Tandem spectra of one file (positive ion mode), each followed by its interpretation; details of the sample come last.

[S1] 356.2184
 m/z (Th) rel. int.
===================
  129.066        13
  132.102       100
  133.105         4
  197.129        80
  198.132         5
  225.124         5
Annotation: Ion C17H30N3O5+, likely [M+H]+ of C17H29N3O5; structure open. Confidence 0.91. Elutes at 3.3 min.
Annotated peaks: 129.066 C5H9N2O2+; 132.102 C6H14NO2+; 197.129 C10H17N2O2+; 225.124 C11H17N2O3+

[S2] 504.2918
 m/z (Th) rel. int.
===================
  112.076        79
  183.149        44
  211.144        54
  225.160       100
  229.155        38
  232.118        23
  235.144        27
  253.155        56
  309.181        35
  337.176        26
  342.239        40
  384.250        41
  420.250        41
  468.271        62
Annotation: Ion C23H42N3O9+, likely [M+H]+ of C23H41N3O9; structure open. Confidence 0.95. Elutes at 3.1 min.
Annotated peaks: 112.076 C6H10NO+; 183.149 C10H19N2O+; 211.144 C11H19N2O2+; 225.160 C12H21N2O2+; 229.155 C11H21N2O3+; 232.118 C10H18NO5+; 235.144 C13H19N2O2+; 253.155 C13H21N2O3+; 309.181 C16H25N2O4+; 342.239 C17H32N3O4+; 384.250 C19H34N3O5+; 420.250 C22H34N3O5+ loss of CH8O4; 468.271 C23H38N3O7+ loss of 2 H2O

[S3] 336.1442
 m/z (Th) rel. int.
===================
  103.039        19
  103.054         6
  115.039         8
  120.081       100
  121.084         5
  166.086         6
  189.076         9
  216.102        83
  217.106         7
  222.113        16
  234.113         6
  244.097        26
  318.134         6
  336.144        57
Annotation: Ion formula C17H22NO6+; adduct and structure open. Confidence 0.97. Elutes at 3.2 min.
Annotated peaks: 103.039 C4H7O3+; 103.054 C8H7+; 115.039 C5H7O3+; 166.086 C9H12NO2+; 189.076 C8H13O5+; 216.102 C13H14NO2+; 222.113 C12H16NO3+; 234.113 C13H16NO3+; 244.097 C14H14NO3+ loss of C3H8O3; 318.134 C17H20NO5+ loss of H2O; 336.144 C17H22NO6+ (precursor)

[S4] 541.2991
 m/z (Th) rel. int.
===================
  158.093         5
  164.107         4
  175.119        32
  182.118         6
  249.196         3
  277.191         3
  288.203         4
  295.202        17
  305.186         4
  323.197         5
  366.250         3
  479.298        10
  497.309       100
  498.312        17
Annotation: No confident match or formula. Elutes at 3.3 min.

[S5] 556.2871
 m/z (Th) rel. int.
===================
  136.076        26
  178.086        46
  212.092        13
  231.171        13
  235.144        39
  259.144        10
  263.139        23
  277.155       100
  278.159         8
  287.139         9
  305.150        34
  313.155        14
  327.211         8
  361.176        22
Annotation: Unknown. Elutes at 3.1 min.

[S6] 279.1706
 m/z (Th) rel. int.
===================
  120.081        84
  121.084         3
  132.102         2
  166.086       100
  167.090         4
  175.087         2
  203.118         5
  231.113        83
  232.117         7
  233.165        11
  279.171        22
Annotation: Ion formula C15H23N2O3+; adduct and structure open. Likely class: Carboxylic acids and derivatives. Confidence 0.99. Elutes at 3.2 min.
Annotated peaks: 166.086 C9H12NO2+; 203.118 C12H15N2O+ loss of C3H8O2; 231.113 C13H15N2O2+ loss of C2H8O; 233.165 C14H21N2O+ loss of CH2O2; 279.171 C15H23N2O3+ (precursor)

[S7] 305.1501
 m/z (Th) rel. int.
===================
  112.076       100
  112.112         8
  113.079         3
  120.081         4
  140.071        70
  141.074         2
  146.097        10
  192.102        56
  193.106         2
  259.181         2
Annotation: Ion C16H21N2O4+, likely [M+H]+ of C16H20N2O4; structure open. Likely class: Carboxylic acids and derivatives. Confidence 0.99. Elutes at 3.2 min.
Annotated peaks: 112.076 C6H10NO+; 112.112 C7H14N+; 140.071 C7H10NO2+; 146.097 C10H12N+; 192.102 C11H14NO2+
Possible structures for C16H20N2O4 [M+H]+ (probability): CC(=O)N1CCCC1C(=O)NC(Cc1ccccc1)C(=O)O 28%; CC(=O)NC(Cc1ccccc1)C(=O)N1CCCC1C(=O)O 6%; not listed 66%

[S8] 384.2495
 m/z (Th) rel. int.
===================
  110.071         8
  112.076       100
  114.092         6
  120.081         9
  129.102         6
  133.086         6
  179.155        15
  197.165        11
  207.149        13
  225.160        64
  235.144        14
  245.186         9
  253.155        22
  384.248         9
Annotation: Ion formula C19H34N3O5+; adduct and structure open. Likely class: Carboxylic acids and derivatives. Confidence 1.00. Elutes at 3.3 min.
Annotated peaks: 110.071 C5H8N3+; 112.076 C6H10NO+; 114.092 C6H12NO+; 179.155 C11H19N2+; 197.165 C11H21N2O+; 207.149 C12H19N2O+; 225.160 C12H21N2O2+; 235.144 C13H19N2O2+; 245.186 C12H25N2O3+; 253.155 C13H21N2O3+; 384.248 C19H34N3O5+ (precursor)

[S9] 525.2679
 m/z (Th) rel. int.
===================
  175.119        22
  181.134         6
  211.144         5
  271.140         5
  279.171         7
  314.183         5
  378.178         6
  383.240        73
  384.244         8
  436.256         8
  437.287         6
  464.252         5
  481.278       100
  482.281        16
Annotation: No confident match or formula. Elutes at 3.1 min.

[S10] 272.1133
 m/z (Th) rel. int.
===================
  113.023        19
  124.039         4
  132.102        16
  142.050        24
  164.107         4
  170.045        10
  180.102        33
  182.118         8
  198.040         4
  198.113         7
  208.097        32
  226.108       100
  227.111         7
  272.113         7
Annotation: Ion C12H18NO6+, likely [M+H]+ of C12H17NO6; structure open. Likely class: Carboxylic acids and derivatives. Confidence 0.96. Elutes at 3.2 min.
Annotated peaks: 113.023 C5H5O3+; 124.039 C6H6NO2+; 132.102 C6H14NO2+; 142.050 C6H8NO3+; 170.045 C7H8NO4+; 180.102 C10H14NO2+ loss of C2H4O4; 182.118 C10H16NO2+ loss of C2H2O4; 198.113 C10H16NO3+ loss of C2H2O3; 208.097 C11H14NO3+ loss of CH2O2 + H2O; 226.108 C11H16NO4+ loss of CH2O2; 272.113 C12H18NO6+ (precursor)

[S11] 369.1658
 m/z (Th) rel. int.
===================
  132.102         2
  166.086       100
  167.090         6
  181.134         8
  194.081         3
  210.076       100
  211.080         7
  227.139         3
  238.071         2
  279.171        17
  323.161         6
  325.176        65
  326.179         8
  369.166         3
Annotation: Ion C17H25N2O7+, likely [M+H]+ of C17H24N2O7; structure open. Likely class: Carboxylic acids and derivatives. Confidence 0.88. Elutes at 3.2 min.
Annotated peaks: 166.086 C9H12NO2+; 181.134 C10H17N2O+; 210.076 C10H12NO4+; 279.171 C15H23N2O3+ loss of C2H2O4; 323.161 C16H23N2O5+ loss of CH2O2; 325.176 C16H25N2O5+ loss of CO2; 369.166 C17H25N2O7+ (precursor)

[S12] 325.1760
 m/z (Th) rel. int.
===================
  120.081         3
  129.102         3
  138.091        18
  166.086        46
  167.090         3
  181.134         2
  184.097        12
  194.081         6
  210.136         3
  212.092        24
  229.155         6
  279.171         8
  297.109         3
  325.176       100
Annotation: Tentative composition C16H25N2O5+. Confidence 0.71. Elutes at 3.1 min.
Annotated peaks: 138.091 C8H12NO+; 166.086 C9H12NO2+; 181.134 C10H17N2O+; 184.097 C9H14NO3+; 194.081 C10H12NO3+; 212.092 C10H14NO4+; 229.155 C11H21N2O3+ loss of C5H4O2; 279.171 C15H23N2O3+ loss of CH2O2; 325.176 C16H25N2O5+ (precursor)

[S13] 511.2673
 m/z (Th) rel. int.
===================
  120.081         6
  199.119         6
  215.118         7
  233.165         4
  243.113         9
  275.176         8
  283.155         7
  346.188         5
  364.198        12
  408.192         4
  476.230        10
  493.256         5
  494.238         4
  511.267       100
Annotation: Ion C26H35N6O5+, likely [M+H]+ of C26H34N6O5; structure open. Likely class: Polypeptides. Confidence 0.97. Elutes at 3.2 min.
Annotated peaks: 199.119 C8H15N4O2+; 215.118 C13H15N2O+; 233.165 C14H21N2O+; 243.113 C14H15N2O2+; 275.176 C16H23N2O2+; 346.188 C17H24N5O3+; 364.198 C17H26N5O4+; 408.192 C23H26N3O4+; 476.230 C26H30N5O4+ loss of H2O + NH3; 493.256 C26H33N6O4+ loss of H2O; 494.238 C26H32N5O5+ loss of NH3; 511.267 C26H35N6O5+ (precursor)

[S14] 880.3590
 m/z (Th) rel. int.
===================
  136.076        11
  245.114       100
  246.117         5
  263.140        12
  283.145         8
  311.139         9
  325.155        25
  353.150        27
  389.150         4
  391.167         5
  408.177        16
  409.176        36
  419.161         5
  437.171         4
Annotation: No annotation. Elutes at 3.2 min.

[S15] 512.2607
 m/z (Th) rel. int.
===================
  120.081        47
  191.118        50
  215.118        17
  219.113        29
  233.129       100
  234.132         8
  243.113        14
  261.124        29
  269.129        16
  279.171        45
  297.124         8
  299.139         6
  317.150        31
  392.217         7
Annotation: Ion C24H38N3O9+, likely [M+H]+ of C24H37N3O9; structure open. Confidence 0.94. Elutes at 3.1 min.
Annotated peaks: 191.118 C11H15N2O+; 215.118 C13H15N2O+; 219.113 C12H15N2O2+; 233.129 C13H17N2O2+; 243.113 C14H15N2O2+; 261.124 C14H17N2O3+; 269.129 C16H17N2O2+; 279.171 C15H23N2O3+; 317.150 C17H21N2O4+; 392.217 C20H30N3O5+

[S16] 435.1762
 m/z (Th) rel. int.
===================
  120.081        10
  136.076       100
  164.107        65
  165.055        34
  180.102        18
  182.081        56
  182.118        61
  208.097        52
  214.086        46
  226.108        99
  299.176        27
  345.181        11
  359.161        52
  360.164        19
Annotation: Ion C21H27N2O8+, likely [M+H]+ of C21H26N2O8; structure open. Likely class: Carboxylic acids and derivatives. Confidence 0.89. Elutes at 3.2 min.
Annotated peaks: 164.107 C10H14NO+; 165.055 C9H9O3+; 180.102 C10H14NO2+; 182.081 C9H12NO3+; 182.118 C10H16NO2+; 208.097 C11H14NO3+; 214.086 C13H12NO2+; 226.108 C11H16NO4+; 299.176 C18H23N2O2+; 345.181 C19H25N2O4+ loss of C2H2O4; 359.161 C19H23N2O5+ loss of C2H4O3

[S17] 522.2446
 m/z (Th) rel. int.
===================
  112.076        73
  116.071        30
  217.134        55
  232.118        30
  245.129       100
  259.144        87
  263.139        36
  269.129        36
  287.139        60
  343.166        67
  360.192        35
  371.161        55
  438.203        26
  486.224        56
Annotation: Ion C25H36N3O9+, likely [M+H]+ of C25H35N3O9; structure open. Confidence 0.90. Elutes at 3.1 min.
Annotated peaks: 112.076 C6H10NO+; 116.071 C5H10NO2+; 217.134 C13H17N2O+; 232.118 C10H18NO5+; 245.129 C14H17N2O2+; 259.144 C15H19N2O2+; 263.139 C14H19N2O3+; 269.129 C16H17N2O2+; 287.139 C16H19N2O3+; 343.166 C19H23N2O4+; 360.192 C19H26N3O4+; 371.161 C20H23N2O5+; 438.203 C24H28N3O5+ loss of CH8O4; 486.224 C25H32N3O7+ loss of 2 H2O
Possible structures for C25H35N3O9 [M+H]+ (probability): O=C(CN1CCCC1C(=O)NC(Cc1ccccc1)C(=O)N1CCCC1C(=O)O)C(O)C(O)C(O)CO (in silico) 16%; not listed 84%

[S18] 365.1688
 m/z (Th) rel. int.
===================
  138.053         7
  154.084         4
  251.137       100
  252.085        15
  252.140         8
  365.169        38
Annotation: Ion C16H26N2NaO6+, likely [M+Na]+ of C16H26N2O6; structure open. Confidence 0.99. Elutes at 3.1 min.
Annotated peaks: 138.053 C5H9NNaO2+; 251.137 C11H20N2NaO3+; 252.085 C10H15NNaO5+; 365.169 C16H26N2NaO6+ (precursor)

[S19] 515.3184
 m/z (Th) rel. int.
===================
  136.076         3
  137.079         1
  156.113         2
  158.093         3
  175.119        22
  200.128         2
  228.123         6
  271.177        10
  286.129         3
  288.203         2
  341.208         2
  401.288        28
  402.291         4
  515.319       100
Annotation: Ion C23H43N6O7+, likely [M+H]+ of C23H42N6O7; structure open. Confidence 0.92. Elutes at 3.3 min.
Annotated peaks: 156.113 C7H14N3O+; 158.093 C6H12N3O2+; 175.119 C6H15N4O2+; 200.128 C10H18NO3+; 228.123 C11H18NO4+; 271.177 C12H23N4O3+; 286.129 C13H20NO6+; 288.203 C12H26N5O3+; 341.208 C17H29N2O5+; 401.288 C18H37N6O4+; 515.319 C23H43N6O7+ (precursor)

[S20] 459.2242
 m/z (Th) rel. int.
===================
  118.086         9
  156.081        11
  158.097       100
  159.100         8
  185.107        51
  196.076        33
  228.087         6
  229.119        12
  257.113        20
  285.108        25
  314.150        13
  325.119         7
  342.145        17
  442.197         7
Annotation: Ion C23H31N4O6+, likely [M+H]+ of C23H30N4O6; structure open. Likely class: Carboxylic acids and derivatives. Confidence 0.99. Elutes at 3.3 min.
Annotated peaks: 118.086 C5H12NO2+; 156.081 C11H10N+; 158.097 C11H12N+; 185.107 C12H13N2+; 196.076 C13H10NO+; 228.087 C10H14NO5+; 229.119 C10H17N2O4+; 257.113 C11H17N2O5+; 285.108 C12H17N2O6+; 314.150 C17H20N3O3+; 325.119 C18H17N2O4+; 342.145 C18H20N3O4+; 442.197 C23H28N3O6+ loss of NH3

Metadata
MS platform: Q Exactive
Sample: run type: medium control; extract: methanol-water (1:1); method: C18 reverse phase, positive mode, Q Exactive
Study: Populus trees 153 microbial isolates
